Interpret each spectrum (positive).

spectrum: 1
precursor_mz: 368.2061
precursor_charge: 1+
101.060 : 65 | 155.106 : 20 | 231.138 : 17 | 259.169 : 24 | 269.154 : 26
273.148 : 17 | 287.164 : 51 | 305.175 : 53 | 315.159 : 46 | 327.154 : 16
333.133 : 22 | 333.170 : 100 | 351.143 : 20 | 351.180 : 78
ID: Ion C19H30NO6+, likely [M+NH4]+ of C19H26O6; structure open. (p = 0.96). Eluted at 6.8 min.
Fragment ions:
351.180: C19H27O6+
333.170: C19H25O5+
315.159: C19H23O4+
305.175: C18H25O4+
287.164: C18H23O3+
273.148: C17H21O3+
269.154: C18H21O2+
259.169: C17H23O2+
231.138: C15H19O2+
155.106: C9H15O2+
101.060: C5H9O2+

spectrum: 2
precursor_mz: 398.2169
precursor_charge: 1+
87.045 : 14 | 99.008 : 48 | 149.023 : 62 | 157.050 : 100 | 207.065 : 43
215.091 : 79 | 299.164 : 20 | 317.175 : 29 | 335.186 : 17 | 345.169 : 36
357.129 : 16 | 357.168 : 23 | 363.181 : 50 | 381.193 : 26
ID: Ion C20H32NO7+, likely [M+NH4]+ of C20H28O7; structure open. (p = 0.97). Eluted at 6.8 min.
Fragment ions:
363.181: C20H27O6+
335.186: C19H27O5+
317.175: C19H25O4+
299.164: C19H23O3+
215.091: C10H15O5+
207.065: C11H11O4+
157.050: C7H9O4+
149.023: C8H5O3+
99.008: C4H3O3+
87.045: C4H7O2+

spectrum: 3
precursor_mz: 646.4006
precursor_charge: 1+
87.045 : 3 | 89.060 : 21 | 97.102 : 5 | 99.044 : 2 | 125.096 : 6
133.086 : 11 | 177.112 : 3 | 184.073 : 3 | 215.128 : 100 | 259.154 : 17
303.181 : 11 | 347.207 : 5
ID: Ion C29H60NO14+, likely [M+NH4]+ of C29H56O14; structure open. (p = 0.99). Eluted at 6.9 min.
Fragment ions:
347.207: C17H31O7+
303.181: C15H27O6+
259.154: C13H23O5+
215.128: C11H19O4+
133.086: C6H13O3+
125.096: C8H13O+
97.102: C7H13+
89.060: C4H9O2+
Chance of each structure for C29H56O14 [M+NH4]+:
O=C(O)CCCCCCCC(=O)OCCOCCOCCOCCOCCOCCOCCOCCOCCOCCO (in silico), p=0.16
none of these, p=0.84

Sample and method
Source given for the study: environmental samples
Mass spectrometer: Q Exactive
Preparation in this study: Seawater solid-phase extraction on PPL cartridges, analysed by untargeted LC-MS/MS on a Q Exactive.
This injection: material: coastal sea water DOM; extract: PPL solid-phase extraction
Study: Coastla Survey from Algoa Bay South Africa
